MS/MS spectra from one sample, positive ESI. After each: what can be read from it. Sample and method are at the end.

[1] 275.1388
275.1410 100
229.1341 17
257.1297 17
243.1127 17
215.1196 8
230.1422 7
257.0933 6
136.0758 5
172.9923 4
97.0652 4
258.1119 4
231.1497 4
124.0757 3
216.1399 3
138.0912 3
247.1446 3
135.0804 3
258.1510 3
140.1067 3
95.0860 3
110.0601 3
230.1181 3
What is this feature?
Ion formula C15H19N2O3+; adduct and structure open. RT = 3.4 min.
Peaks:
- m/z 275.1410 precursor
- m/z 257.1297 C15H17N2O2+ (loss of H2O)
- m/z 247.1446 C14H19N2O2+ (loss of CO)
- m/z 243.1127 C14H15N2O2+ (loss of CH4O)
- m/z 231.1497 C14H19N2O+ (loss of CO2)
- m/z 230.1422 C14H18N2O+•
- m/z 230.1181 C14H16NO2+ (loss of CH3NO)
- m/z 229.1341 C14H17N2O+ (loss of CH2O2)
- m/z 140.1067 C8H14NO+ (loss of C7H5NO2)
- m/z 138.0912 C8H12NO+ (loss of C7H7NO2)
- m/z 136.0758 C8H10NO+ (loss of C7H9NO2)
- m/z 135.0804 C9H11O+ (loss of C6H8N2O2)
- m/z 124.0757 C7H10NO+ (loss of C8H9NO2)
- m/z 110.0601 C6H8NO+ (loss of C9H11NO2)
- m/z 97.0652 C6H9O+ (loss of C9H10N2O2)
- m/z 95.0860 C7H11+ (loss of C8H8N2O3)

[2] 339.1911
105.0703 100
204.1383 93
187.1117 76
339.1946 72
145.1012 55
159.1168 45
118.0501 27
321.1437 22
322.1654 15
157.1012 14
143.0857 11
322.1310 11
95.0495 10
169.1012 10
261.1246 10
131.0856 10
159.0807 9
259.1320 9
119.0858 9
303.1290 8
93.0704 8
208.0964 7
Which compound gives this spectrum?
Not annotated. RT = 3.4 min

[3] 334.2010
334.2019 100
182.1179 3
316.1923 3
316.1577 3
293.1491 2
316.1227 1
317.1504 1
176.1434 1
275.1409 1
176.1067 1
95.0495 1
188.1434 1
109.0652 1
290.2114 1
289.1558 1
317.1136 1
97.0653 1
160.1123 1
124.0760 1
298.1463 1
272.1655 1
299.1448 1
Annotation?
Ion formula C19H28NO4+; adduct and structure open. RT = 3.4 min.
Ranked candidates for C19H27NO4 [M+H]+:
- Drotebanol, COc1ccc2c(c1OC)C13CCN(C)C(C2)C1(O)CCC(O)C3, p=0.23
- CC12CCC3C(CC(=NO)C4(O)CC(=O)CCC34C)C1CCC2=O, p=0.03
- something else, p=0.74
Peaks:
- m/z 334.2019 precursor
- m/z 316.1923 C19H26NO3+ (loss of H2O)
- m/z 290.2114 C18H28NO2+ (loss of CO2)
- m/z 272.1655 C17H22NO2+ (loss of C2H6O2)
- m/z 188.1434 C13H18N+ (loss of C6H10O4)
- m/z 182.1179 C10H16NO2+ (loss of C9H12O2)
- m/z 176.1434 C12H18N+ (loss of C7H10O4)
- m/z 176.1067 C11H14NO+ (loss of C8H14O3)
- m/z 160.1123 C11H14N+ (loss of C8H14O4)
- m/z 124.0760 C7H10NO+
- m/z 109.0652 C7H9O+
- m/z 97.0653 C6H9O+
- m/z 95.0495 C6H7O+

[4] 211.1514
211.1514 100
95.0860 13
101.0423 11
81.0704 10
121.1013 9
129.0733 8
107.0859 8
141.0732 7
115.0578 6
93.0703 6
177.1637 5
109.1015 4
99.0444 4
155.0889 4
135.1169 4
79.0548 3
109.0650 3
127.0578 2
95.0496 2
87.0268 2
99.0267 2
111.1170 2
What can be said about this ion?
Ion formula C13H23S+; adduct and structure open. RT = 3.4 min.
Peaks:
- m/z 211.1514 precursor
- m/z 177.1637 C13H21+ (loss of H2S)
- m/z 155.0889 C9H15S+ (loss of C4H8)
- m/z 141.0732 C8H13S+ (loss of C5H10)
- m/z 135.1169 C10H15+ (loss of C3H8S)
- m/z 129.0733 C7H13S+ (loss of C6H10)
- m/z 127.0578 C7H11S+ (loss of C6H12)
- m/z 115.0578 C6H11S+ (loss of C7H12)
- m/z 111.1170 C8H15+ (loss of C5H8S)
- m/z 109.1015 C8H13+ (loss of C5H10S)
- m/z 107.0859 C8H11+ (loss of C5H12S)
- m/z 101.0423 C5H9S+ (loss of C8H14)
- m/z 99.0267 C5H7S+ (loss of C8H16)
- m/z 95.0860 C7H11+ (loss of C6H12S)
- m/z 93.0703 C7H9+ (loss of C6H14S)
- m/z 87.0268 C4H7S+ (loss of C9H16)
- m/z 81.0704 C6H9+ (loss of C7H14S)
- m/z 79.0548 C6H7+ (loss of C7H16S)

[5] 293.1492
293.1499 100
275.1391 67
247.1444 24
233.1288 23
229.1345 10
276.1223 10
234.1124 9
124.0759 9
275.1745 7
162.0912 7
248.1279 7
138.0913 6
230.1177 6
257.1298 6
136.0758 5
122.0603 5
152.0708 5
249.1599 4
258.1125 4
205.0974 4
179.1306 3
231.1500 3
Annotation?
Ion formula C15H21N2O4+; adduct and structure open. RT = 3.4 min.
Peaks:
- m/z 293.1499 precursor
- m/z 275.1391 C15H19N2O3+ (loss of H2O)
- m/z 258.1125 C15H16NO3+ (loss of H2O + NH3)
- m/z 257.1298 C15H17N2O2+ (loss of 2 H2O)
- m/z 249.1599 C14H21N2O2+ (loss of CO2)
- m/z 248.1279 C14H18NO3+ (loss of CH3NO)
- m/z 247.1444 C14H19N2O2+ (loss of CH2O2)
- m/z 234.1124 C13H16NO3+ (loss of C2H5NO)
- m/z 233.1288 C13H17N2O2+ (loss of C2H4O2)
- m/z 231.1500 C14H19N2O+ (loss of CH2O3)
- m/z 230.1177 C14H16NO2+ (loss of CH5NO2)
- m/z 229.1345 C14H17N2O+ (loss of CH2O2 + H2O)
- m/z 205.0974 C11H13N2O2+ (loss of C4H8O2)
- m/z 162.0912 C10H12NO+ (loss of C5H9NO3)
- m/z 152.0708 C8H10NO2+ (loss of C7H11NO2)
- m/z 138.0913 C8H12NO+ (loss of C7H9NO3)
- m/z 136.0758 C8H10NO+ (loss of C7H11NO3)
- m/z 124.0759 C7H10NO+ (loss of C8H11NO3)
- m/z 122.0603 C7H8NO+ (loss of C8H13NO3)

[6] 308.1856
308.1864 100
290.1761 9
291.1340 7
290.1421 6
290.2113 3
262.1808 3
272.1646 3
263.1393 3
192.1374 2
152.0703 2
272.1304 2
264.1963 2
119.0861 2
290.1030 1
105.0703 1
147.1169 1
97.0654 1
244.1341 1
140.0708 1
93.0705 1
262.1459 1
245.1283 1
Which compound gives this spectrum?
Ion formula C17H26NO4+; adduct and structure open. RT = 3.4 min.
Peaks:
- m/z 308.1864 precursor
- m/z 290.1761 C17H24NO3+ (loss of H2O)
- m/z 272.1646 C17H22NO2+ (loss of 2 H2O)
- m/z 264.1963 C16H26NO2+ (loss of CO2)
- m/z 262.1808 C16H24NO2+ (loss of CH2O2)
- m/z 244.1341 C15H18NO2+ (loss of C2H8O2)
- m/z 152.0703 C8H10NO2+ (loss of C9H16O2)
- m/z 147.1169 C11H15+ (loss of C6H11NO4)
- m/z 140.0708 C7H10NO2+ (loss of C10H16O2)
- m/z 119.0861 C9H11+ (loss of C8H15NO4)
- m/z 105.0703 C8H9+
- m/z 97.0654 C6H9O+
- m/z 93.0705 C7H9+

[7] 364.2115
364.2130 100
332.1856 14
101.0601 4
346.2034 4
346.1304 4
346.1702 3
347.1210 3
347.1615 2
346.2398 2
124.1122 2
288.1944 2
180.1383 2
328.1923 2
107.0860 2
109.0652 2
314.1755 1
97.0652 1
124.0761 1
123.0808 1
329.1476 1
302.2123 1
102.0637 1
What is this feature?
Ion formula C20H30NO5+; adduct and structure open. RT = 3.5 min.
Peaks:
- m/z 364.2130 precursor
- m/z 332.1856 C19H26NO4+ (loss of CH4O)
- m/z 328.1923 C20H26NO3+ (loss of 2 H2O)
- m/z 314.1755 C19H24NO3+ (loss of CH6O2)
- m/z 302.2123 C19H28NO2+ (loss of CH2O3)
- m/z 180.1383 C11H18NO+ (loss of C9H12O4)
- m/z 124.1122 C8H14N+
- m/z 124.0761 C7H10NO+
- m/z 109.0652 C7H9O+
- m/z 107.0860 C8H11+
- m/z 101.0601 C5H9O2+
- m/z 97.0652 C6H9O+

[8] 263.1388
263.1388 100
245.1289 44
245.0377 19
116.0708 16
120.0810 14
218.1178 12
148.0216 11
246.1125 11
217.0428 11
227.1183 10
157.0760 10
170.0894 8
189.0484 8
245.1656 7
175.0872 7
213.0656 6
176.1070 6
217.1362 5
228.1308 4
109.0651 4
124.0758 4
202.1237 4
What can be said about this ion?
Ion formula C14H19N2O3+; adduct and structure open. RT = 3.5 min.
Peaks:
- m/z 263.1388 precursor
- m/z 246.1125 C14H16NO3+ (loss of NH3)
- m/z 245.1289 C14H17N2O2+ (loss of H2O)
- m/z 227.1183 C14H15N2O+ (loss of 2 H2O)
- m/z 218.1178 C13H16NO2+ (loss of CH3NO)
- m/z 202.1237 C13H16NO+ (loss of CH3NO2)
- m/z 176.1070 C11H14NO+ (loss of C3H5NO2)
- m/z 175.0872 C10H11N2O+ (loss of C4H8O2)
- m/z 157.0760 C10H9N2+ (loss of C4H10O3)
- m/z 124.0758 C7H10NO+ (loss of C7H9NO2)
- m/z 120.0810 C8H10N+ (loss of C6H9NO3)
- m/z 116.0708 C5H10NO2+ (loss of C9H9NO)
- m/z 109.0651 C7H9O+ (loss of C7H10N2O2)

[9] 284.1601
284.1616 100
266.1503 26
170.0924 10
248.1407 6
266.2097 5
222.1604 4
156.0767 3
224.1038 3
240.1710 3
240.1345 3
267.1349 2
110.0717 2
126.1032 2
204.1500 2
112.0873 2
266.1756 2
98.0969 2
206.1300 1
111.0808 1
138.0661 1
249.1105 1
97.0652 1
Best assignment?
Best ion formula, uncertain: C13H22N3O4+. RT = 3.5 min.
Peaks:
- m/z 284.1616 precursor
- m/z 267.1349 C13H19N2O4+ (loss of NH3)
- m/z 266.1503 C13H20N3O3+ (loss of H2O)
- m/z 248.1407 C13H18N3O2+ (loss of 2 H2O)
- m/z 240.1710 C12H22N3O2+ (loss of CO2)
- m/z 240.1345 C11H18N3O3+ (loss of C2H4O)
- m/z 224.1038 C10H14N3O3+ (loss of C3H8O)
- m/z 222.1604 C12H20N3O+ (loss of CH2O3)
- m/z 206.1300 C11H16N3O+ (loss of C2H6O3)
- m/z 204.1500 C12H18N3+ (loss of CH4O4)
- m/z 170.0924 C7H12N3O2+ (loss of C6H10O2)
- m/z 156.0767 C6H10N3O2+ (loss of C7H12O2)
- m/z 138.0661 C6H8N3O+ (loss of C7H14O3)
- m/z 126.1032 C6H12N3+ (loss of C7H10O4)
- m/z 112.0873 C5H10N3+ (loss of C8H12O4)
- m/z 111.0808 C7H11O+ (loss of C6H11N3O3)
- m/z 110.0717 C5H8N3+ (loss of C8H14O4)
- m/z 98.0969 C6H12N+ (loss of C7H10N2O4)
- m/z 97.0652 C6H9O+ (loss of C7H13N3O3)

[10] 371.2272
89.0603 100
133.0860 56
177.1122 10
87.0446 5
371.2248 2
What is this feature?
Ion formula C16H35O9+; adduct and structure open. Likely class: Organooxygen compounds. RT = 3.6 min.
Peaks:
- m/z 371.2248 precursor
- m/z 177.1122 C8H17O4+ (loss of C8H18O5)
- m/z 89.0603 C4H9O2+
- m/z 87.0446 C4H7O2+

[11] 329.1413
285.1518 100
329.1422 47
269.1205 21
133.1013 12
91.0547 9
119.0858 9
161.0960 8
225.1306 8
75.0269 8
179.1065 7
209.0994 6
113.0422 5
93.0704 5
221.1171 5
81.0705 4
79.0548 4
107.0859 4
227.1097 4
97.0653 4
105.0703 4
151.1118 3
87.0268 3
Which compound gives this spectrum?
Ion C16H25O5S+; neutral C16H24O5S, RDBE 5; structure open. RT = 3.6 min.
Peaks:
- m/z 329.1422 precursor
- m/z 285.1518 C15H25O3S+ (loss of CO2)
- m/z 269.1205 C14H21O3S+ (loss of C2H4O2)
- m/z 225.1306 C13H21OS+ (loss of C3H4O4)
- m/z 221.1171 C13H17O3+ (loss of C3H8O2S)
- m/z 209.0994 C12H17OS+ (loss of C4H8O4)
- m/z 179.1065 C11H15O2+ (loss of C5H10O3S)
- m/z 161.0960 C11H13O+ (loss of C5H12O4S)
- m/z 119.0858 C9H11+
- m/z 113.0422 C6H9S+
- m/z 107.0859 C8H11+
- m/z 93.0704 C7H9+
- m/z 91.0547 C7H7+
- m/z 81.0705 C6H9+
- m/z 79.0548 C6H7+
- m/z 75.0269 C3H7S+

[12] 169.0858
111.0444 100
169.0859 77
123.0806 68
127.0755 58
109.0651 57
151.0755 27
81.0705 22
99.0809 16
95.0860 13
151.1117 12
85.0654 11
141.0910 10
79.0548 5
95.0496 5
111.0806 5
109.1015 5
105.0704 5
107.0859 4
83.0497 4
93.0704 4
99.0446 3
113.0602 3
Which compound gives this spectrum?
Ion formula C9H13O3+; adduct and structure open. RT = 3.6 min.
Ranked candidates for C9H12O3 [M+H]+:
- 3-methyl-2-(3-oxobutyl)-2H-furan-5-one, CC(=O)CCC1OC(=O)C=C1C, p=0.10
- Epoxyoxophorone, CC1(C)CC(=O)C2OC2(C)C1=O, p=0.04
- 2-(3-oxobutyl)cyclopentane-1,3-dione, CC(=O)CCC1C(=O)CCC1=O, p=0.03
- CC(=O)CCC1=C(C)COC1=O (in silico), p=0.03
- something else, p=0.80
Peaks:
- m/z 169.0859 precursor
- m/z 151.0755 C9H11O2+ (loss of H2O)
- m/z 141.0910 C8H13O2+ (loss of CO)
- m/z 127.0755 C7H11O2+ (loss of C2H2O)
- m/z 111.0806 C7H11O+ (loss of C2H2O2)
- m/z 111.0444 C6H7O2+ (loss of C3H6O)
- m/z 109.0651 C7H9O+ (loss of C2H4O2)
- m/z 107.0859 C8H11+ (loss of CH2O3)
- m/z 105.0704 C8H9+ (loss of CH2O2 + H2O)
- m/z 99.0809 C6H11O+ (loss of C3H2O2)
- m/z 95.0860 C7H11+ (loss of C2H2O3)
- m/z 95.0496 C6H7O+ (loss of C3H6O2)
- m/z 85.0654 C5H9O+ (loss of C4H4O2)
- m/z 81.0705 C6H9+ (loss of C3H4O3)
- m/z 79.0548 C6H7+ (loss of C3H6O3)

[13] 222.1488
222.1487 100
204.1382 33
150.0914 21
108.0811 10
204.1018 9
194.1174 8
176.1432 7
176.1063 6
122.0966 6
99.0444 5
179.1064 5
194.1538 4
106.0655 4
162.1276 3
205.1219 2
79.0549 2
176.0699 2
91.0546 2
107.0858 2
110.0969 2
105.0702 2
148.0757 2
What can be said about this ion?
Ion formula C13H20NO2+; adduct and structure open. RT = 3.6 min.
Peaks:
- m/z 222.1487 precursor
- m/z 205.1219 C13H17O2+ (loss of NH3)
- m/z 204.1382 C13H18NO+ (loss of H2O)
- m/z 194.1538 C12H20NO+ (loss of CO)
- m/z 194.1174 C11H16NO2+ (loss of C2H4)
- m/z 179.1064 C11H15O2+ (loss of C2H5N)
- m/z 176.1432 C12H18N+ (loss of CH2O2)
- m/z 162.1276 C11H16N+ (loss of C2H4O2)
- m/z 150.0914 C9H12NO+ (loss of C4H8O)
- m/z 148.0757 C9H10NO+ (loss of C4H10O)
- m/z 122.0966 C8H12N+ (loss of C5H8O2)
- m/z 110.0969 C7H12N+ (loss of C6H8O2)
- m/z 108.0811 C7H10N+ (loss of C6H10O2)
- m/z 107.0858 C8H11+ (loss of C5H9NO2)
- m/z 106.0655 C7H8N+ (loss of C6H12O2)
- m/z 105.0702 C8H9+ (loss of C5H11NO2)
- m/z 99.0444 C5H7O2+ (loss of C8H13N)
- m/z 91.0546 C7H7+ (loss of C6H13NO2)
- m/z 79.0549 C6H7+ (loss of C7H13NO2)

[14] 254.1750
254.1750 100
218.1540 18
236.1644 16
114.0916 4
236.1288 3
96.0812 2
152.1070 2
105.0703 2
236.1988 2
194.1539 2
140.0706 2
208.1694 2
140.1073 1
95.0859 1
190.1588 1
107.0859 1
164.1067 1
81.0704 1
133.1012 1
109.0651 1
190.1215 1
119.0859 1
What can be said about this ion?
Likely formula C14H23NO3 ([M+H]+, ion C14H24NO3+). RT = 3.6 min.
Peaks:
- m/z 254.1750 precursor
- m/z 236.1644 C14H22NO2+ (loss of H2O)
- m/z 218.1540 C14H20NO+ (loss of 2 H2O)
- m/z 208.1694 C13H22NO+ (loss of CH2O2)
- m/z 194.1539 C12H20NO+ (loss of C2H4O2)
- m/z 190.1588 C13H20N+ (loss of CH2O2 + H2O)
- m/z 164.1067 C10H14NO+ (loss of C4H10O2)
- m/z 152.1070 C9H14NO+ (loss of C5H10O2)
- m/z 140.1073 C8H14NO+ (loss of C6H10O2)
- m/z 140.0706 C7H10NO2+ (loss of C7H14O)
- m/z 119.0859 C9H11+ (loss of C5H13NO3)
- m/z 114.0916 C6H12NO+ (loss of C8H12O2)
- m/z 109.0651 C7H9O+ (loss of C7H15NO2)
- m/z 107.0859 C8H11+ (loss of C6H13NO3)
- m/z 105.0703 C8H9+ (loss of C6H15NO3)
- m/z 96.0812 C6H10N+ (loss of C8H14O3)
- m/z 95.0859 C7H11+ (loss of C7H13NO3)
- m/z 81.0704 C6H9+ (loss of C8H15NO3)

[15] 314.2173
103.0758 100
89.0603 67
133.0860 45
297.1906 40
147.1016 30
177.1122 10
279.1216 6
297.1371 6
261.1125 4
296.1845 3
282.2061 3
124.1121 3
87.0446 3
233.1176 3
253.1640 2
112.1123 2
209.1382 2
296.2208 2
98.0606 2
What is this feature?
Likely formula C13H28O7 ([M+NH4]+, ion C13H32NO7+). RT = 3.6 min.
Ranked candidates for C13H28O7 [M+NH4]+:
- hexaethylene glycol monomethyl ether, COCCOCCOCCOCCOCCOCCO, p=0.46
- something else, p=0.54
Peaks:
- m/z 297.1906 C13H29O7+ (loss of NH3)
- m/z 147.1016 C7H15O3+ (loss of C6H17NO4)
- m/z 103.0758 C5H11O2+
- m/z 89.0603 C4H9O2+

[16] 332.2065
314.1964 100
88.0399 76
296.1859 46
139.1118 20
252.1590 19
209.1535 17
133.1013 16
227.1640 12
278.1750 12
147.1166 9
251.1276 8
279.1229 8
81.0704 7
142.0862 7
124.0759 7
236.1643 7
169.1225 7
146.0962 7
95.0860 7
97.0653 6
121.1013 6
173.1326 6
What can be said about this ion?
Likely formula C16H29NO6 ([M+H]+, ion C16H30NO6+). RT = 3.7 min.
Peaks:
- m/z 314.1964 C16H28NO5+ (loss of H2O)
- m/z 296.1859 C16H26NO4+ (loss of 2 H2O)
- m/z 278.1750 C16H24NO3+ (loss of 3 H2O)
- m/z 252.1590 C14H22NO3+ (loss of C2H8O3)
- m/z 251.1276 C14H19O4+ (loss of C2H11NO2)
- m/z 236.1643 C14H22NO2+ (loss of C2H8O4)
- m/z 227.1640 C13H23O3+ (loss of C3H7NO3)
- m/z 209.1535 C13H21O2+ (loss of C3H9NO4)
- m/z 173.1326 C13H17+ (loss of C3H13NO6)
- m/z 169.1225 C10H17O2+ (loss of C6H13NO4)
- m/z 147.1166 C11H15+ (loss of C5H15NO6)
- m/z 146.0962 C10H12N+ (loss of C6H18O6)
- m/z 142.0862 C7H12NO2+ (loss of C9H18O4)
- m/z 139.1118 C9H15O+ (loss of C7H15NO5)
- m/z 124.0759 C7H10NO+
- m/z 97.0653 C6H9O+
- m/z 95.0860 C7H11+
- m/z 88.0399 C3H6NO2+
- m/z 81.0704 C6H9+

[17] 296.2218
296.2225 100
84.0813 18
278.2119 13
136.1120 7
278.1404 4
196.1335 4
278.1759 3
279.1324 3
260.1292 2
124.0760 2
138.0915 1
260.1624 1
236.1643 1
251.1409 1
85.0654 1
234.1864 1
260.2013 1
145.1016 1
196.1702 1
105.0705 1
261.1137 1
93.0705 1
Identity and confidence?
Best ion formula, uncertain: C17H30NO3+. RT = 3.7 min.
Peaks:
- m/z 296.2225 precursor
- m/z 278.2119 C17H28NO2+ (loss of H2O)
- m/z 260.2013 C17H26NO+ (loss of 2 H2O)
- m/z 236.1643 C14H22NO2+ (loss of C3H8O)
- m/z 234.1864 C15H24NO+ (loss of C2H6O2)
- m/z 196.1702 C12H22NO+ (loss of C5H8O2)
- m/z 196.1335 C11H18NO2+ (loss of C6H12O)
- m/z 145.1016 C11H13+ (loss of C6H17NO3)
- m/z 138.0915 C8H12NO+ (loss of C9H18O2)
- m/z 136.1120 C9H14N+ (loss of C8H16O3)
- m/z 124.0760 C7H10NO+ (loss of C10H20O2)
- m/z 105.0705 C8H9+ (loss of C9H21NO3)
- m/z 93.0705 C7H9+
- m/z 85.0654 C5H9O+
- m/z 84.0813 C5H10N+

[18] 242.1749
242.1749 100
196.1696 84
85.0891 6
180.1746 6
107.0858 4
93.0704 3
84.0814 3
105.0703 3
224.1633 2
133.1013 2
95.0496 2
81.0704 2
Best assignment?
Likely formula C13H23NO3 ([M+H]+, ion C13H24NO3+). RT = 3.7 min.
Peaks:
- m/z 242.1749 precursor
- m/z 196.1696 C12H22NO+ (loss of CH2O2)
- m/z 180.1746 C12H22N+ (loss of CH2O3)
- m/z 107.0858 C8H11+ (loss of C5H13NO3)

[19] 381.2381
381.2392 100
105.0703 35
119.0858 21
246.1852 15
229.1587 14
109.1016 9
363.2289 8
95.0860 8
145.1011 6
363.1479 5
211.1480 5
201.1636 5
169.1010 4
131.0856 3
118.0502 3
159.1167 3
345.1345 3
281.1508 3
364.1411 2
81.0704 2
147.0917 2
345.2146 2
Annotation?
Best formula C20H32N2O5 as [M+H]+; not identified further. RT = 3.7 min.
Peaks:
- m/z 381.2392 precursor
- m/z 363.2289 C20H31N2O4+ (loss of H2O)
- m/z 281.1508 C14H21N2O4+ (loss of C6H12O)
- m/z 246.1852 C16H24NO+ (loss of C4H9NO4)
- m/z 229.1587 C16H21O+ (loss of C4H12N2O4)
- m/z 201.1636 C15H21+ (loss of C5H12N2O5)
- m/z 169.1010 C13H13+
- m/z 159.1167 C12H15+
- m/z 147.0917 C9H11N2+
- m/z 145.1011 C11H13+
- m/z 131.0856 C10H11+
- m/z 119.0858 C9H11+
- m/z 118.0502 C4H8NO3+
- m/z 109.1016 C8H13+
- m/z 105.0703 C8H9+
- m/z 95.0860 C7H11+
- m/z 81.0704 C6H9+

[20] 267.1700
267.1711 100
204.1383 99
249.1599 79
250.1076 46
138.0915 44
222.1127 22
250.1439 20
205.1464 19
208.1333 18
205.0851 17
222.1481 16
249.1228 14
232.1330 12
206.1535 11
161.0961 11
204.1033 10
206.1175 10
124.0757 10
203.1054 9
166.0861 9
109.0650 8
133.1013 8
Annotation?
Ion formula C14H23N2O3+; adduct and structure open. RT = 3.8 min.
Peaks:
- m/z 267.1711 precursor
- m/z 250.1439 C14H20NO3+ (loss of NH3)
- m/z 249.1599 C14H21N2O2+ (loss of H2O)
- m/z 232.1330 C14H18NO2+ (loss of H2O + NH3)
- m/z 222.1127 C12H16NO3+ (loss of C2H7N)
- m/z 208.1333 C12H18NO2+ (loss of C2H5NO)
- m/z 206.1535 C13H20NO+ (loss of CH3NO2)
- m/z 206.1175 C12H16NO2+ (loss of C2H7NO)
- m/z 205.1464 C13H19NO+•
- m/z 204.1383 C13H18NO+ (loss of CH5NO2)
- m/z 204.1033 C12H14NO2+ (loss of C2H9NO)
- m/z 166.0861 C9H12NO2+ (loss of C5H11NO)
- m/z 161.0961 C11H13O+ (loss of C3H10N2O2)
- m/z 138.0915 C8H12NO+ (loss of C6H11NO2)
- m/z 124.0757 C7H10NO+ (loss of C7H13NO2)
- m/z 109.0650 C7H9O+ (loss of C7H14N2O2)

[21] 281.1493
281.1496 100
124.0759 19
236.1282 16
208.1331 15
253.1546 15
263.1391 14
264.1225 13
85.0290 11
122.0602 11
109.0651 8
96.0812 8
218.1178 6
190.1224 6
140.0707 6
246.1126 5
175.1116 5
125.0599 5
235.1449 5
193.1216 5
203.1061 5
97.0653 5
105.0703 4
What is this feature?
Ion formula C14H21N2O4+; adduct and structure open. RT = 3.8 min.
Peaks:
- m/z 281.1496 precursor
- m/z 263.1391 C14H19N2O3+ (loss of H2O)
- m/z 253.1546 C13H21N2O3+ (loss of CO)
- m/z 246.1126 C14H16NO3+ (loss of H2O + NH3)
- m/z 236.1282 C13H18NO3+ (loss of CH3NO)
- m/z 235.1449 C13H19N2O2+ (loss of CH2O2)
- m/z 218.1178 C13H16NO2+ (loss of CH5NO2)
- m/z 208.1331 C12H18NO2+ (loss of C2H3NO2)
- m/z 190.1224 C12H16NO+ (loss of C2H5NO3)
- m/z 175.1116 C12H15O+ (loss of C2H6N2O3)
- m/z 140.0707 C7H10NO2+ (loss of C7H11NO2)
- m/z 125.0599 C7H9O2+ (loss of C7H12N2O2)
- m/z 124.0759 C7H10NO+ (loss of C7H11NO3)
- m/z 122.0602 C7H8NO+ (loss of C7H13NO3)
- m/z 109.0651 C7H9O+ (loss of C7H12N2O3)
- m/z 105.0703 C8H9+ (loss of C6H12N2O4)
- m/z 97.0653 C6H9O+ (loss of C8H12N2O3)
- m/z 96.0812 C6H10N+ (loss of C8H11NO4)
- m/z 85.0290 C4H5O2+ (loss of C10H16N2O2)

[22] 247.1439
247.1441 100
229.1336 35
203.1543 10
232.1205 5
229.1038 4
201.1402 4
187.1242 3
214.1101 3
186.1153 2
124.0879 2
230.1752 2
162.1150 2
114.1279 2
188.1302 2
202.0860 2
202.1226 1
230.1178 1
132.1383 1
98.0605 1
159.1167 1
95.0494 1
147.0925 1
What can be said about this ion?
Ion formula C14H19N2O2+; adduct and structure open. RT = 3.8 min.
Peaks:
- m/z 247.1441 precursor
- m/z 232.1205 C13H16N2O2+•
- m/z 230.1178 C14H16NO2+ (loss of NH3)
- m/z 229.1336 C14H17N2O+ (loss of H2O)
- m/z 203.1543 C13H19N2+ (loss of CO2)
- m/z 202.1226 C13H16NO+ (loss of CH3NO)
- m/z 202.0860 C12H12NO2+ (loss of C2H7N)
- m/z 187.1242 C12H15N2+ (loss of C2H4O2)

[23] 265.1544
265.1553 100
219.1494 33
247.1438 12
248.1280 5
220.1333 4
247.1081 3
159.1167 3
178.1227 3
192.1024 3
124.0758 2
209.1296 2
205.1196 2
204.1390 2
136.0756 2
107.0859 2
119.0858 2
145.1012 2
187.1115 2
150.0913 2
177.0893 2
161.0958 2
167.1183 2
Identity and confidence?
Ion formula C14H21N2O3+; adduct and structure open. RT = 3.8 min.
Peaks:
- m/z 265.1553 precursor
- m/z 248.1280 C14H18NO3+ (loss of NH3)
- m/z 247.1438 C14H19N2O2+ (loss of H2O)
- m/z 220.1333 C13H18NO2+ (loss of CH3NO)
- m/z 219.1494 C13H19N2O+ (loss of CH2O2)
- m/z 209.1296 C11H17N2O2+ (loss of C3H4O)
- m/z 204.1390 C13H18NO+ (loss of CH3NO2)
- m/z 192.1024 C11H14NO2+ (loss of C3H7NO)
- m/z 187.1115 C13H15O+ (loss of CH6N2O2)
- m/z 178.1227 C11H16NO+ (loss of C3H5NO2)
- m/z 167.1183 C9H15N2O+ (loss of C5H6O2)
- m/z 161.0958 C11H13O+ (loss of C3H8N2O2)
- m/z 159.1167 C12H15+ (loss of C2H6N2O3)
- m/z 150.0913 C9H12NO+ (loss of C5H9NO2)
- m/z 145.1012 C11H13+ (loss of C3H8N2O3)
- m/z 136.0756 C8H10NO+ (loss of C6H11NO2)
- m/z 124.0758 C7H10NO+ (loss of C7H11NO2)
- m/z 119.0858 C9H11+ (loss of C5H10N2O3)
- m/z 107.0859 C8H11+ (loss of C6H10N2O3)

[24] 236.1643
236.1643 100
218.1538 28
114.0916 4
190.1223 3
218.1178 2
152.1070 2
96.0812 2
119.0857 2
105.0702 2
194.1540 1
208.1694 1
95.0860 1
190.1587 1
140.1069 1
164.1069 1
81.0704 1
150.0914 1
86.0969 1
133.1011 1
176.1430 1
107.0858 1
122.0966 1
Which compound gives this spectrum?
Ion formula C14H22NO2+; adduct and structure open. RT = 3.8 min.
Peaks:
- m/z 236.1643 precursor
- m/z 218.1538 C14H20NO+ (loss of H2O)
- m/z 208.1694 C13H22NO+ (loss of CO)
- m/z 194.1540 C12H20NO+ (loss of C2H2O)
- m/z 190.1587 C13H20N+ (loss of CH2O2)
- m/z 190.1223 C12H16NO+ (loss of C2H6O)
- m/z 152.1070 C9H14NO+ (loss of C5H8O)
- m/z 119.0857 C9H11+ (loss of C5H11NO2)
- m/z 114.0916 C6H12NO+ (loss of C8H10O)
- m/z 105.0702 C8H9+ (loss of C6H13NO2)
- m/z 96.0812 C6H10N+ (loss of C8H12O2)
- m/z 95.0860 C7H11+ (loss of C7H11NO2)

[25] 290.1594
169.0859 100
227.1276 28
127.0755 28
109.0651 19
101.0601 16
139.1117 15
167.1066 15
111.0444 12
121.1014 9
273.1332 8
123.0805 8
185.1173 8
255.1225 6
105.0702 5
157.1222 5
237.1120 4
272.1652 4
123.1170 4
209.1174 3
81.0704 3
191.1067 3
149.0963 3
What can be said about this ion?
Ion formula C13H24NO6+; adduct and structure open. RT = 3.8 min.
Peaks:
- m/z 273.1332 C13H21O6+ (loss of NH3)
- m/z 255.1225 C13H19O5+ (loss of H2O + NH3)
- m/z 237.1120 C13H17O4+ (loss of 2 H2O + NH3)
- m/z 227.1276 C12H19O4+ (loss of CH5NO2)
- m/z 185.1173 C10H17O3+ (loss of C3H7NO3)
- m/z 169.0859 C9H13O3+ (loss of C4H11NO3)
- m/z 167.1066 C10H15O2+ (loss of C3H9NO4)
- m/z 157.1222 C9H17O2+ (loss of C4H7NO4)
- m/z 139.1117 C9H15O+ (loss of C4H9NO5)
- m/z 127.0755 C7H11O2+ (loss of C6H13NO4)
- m/z 111.0444 C6H7O2+ (loss of C7H17NO4)
- m/z 109.0651 C7H9O+ (loss of C6H15NO5)
- m/z 105.0702 C8H9+ (loss of C5H15NO6)
- m/z 101.0601 C5H9O2+ (loss of C8H15NO4)

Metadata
Source given for the study: environmental samples
Instrument: Q Exactive
Setting: coastal seawater pier
Treatment: xenobiotic mix spike
Time: 20 h
Storage ph: 7
Dose: 10 ng
Material: seawater extracted on PPL resin
Data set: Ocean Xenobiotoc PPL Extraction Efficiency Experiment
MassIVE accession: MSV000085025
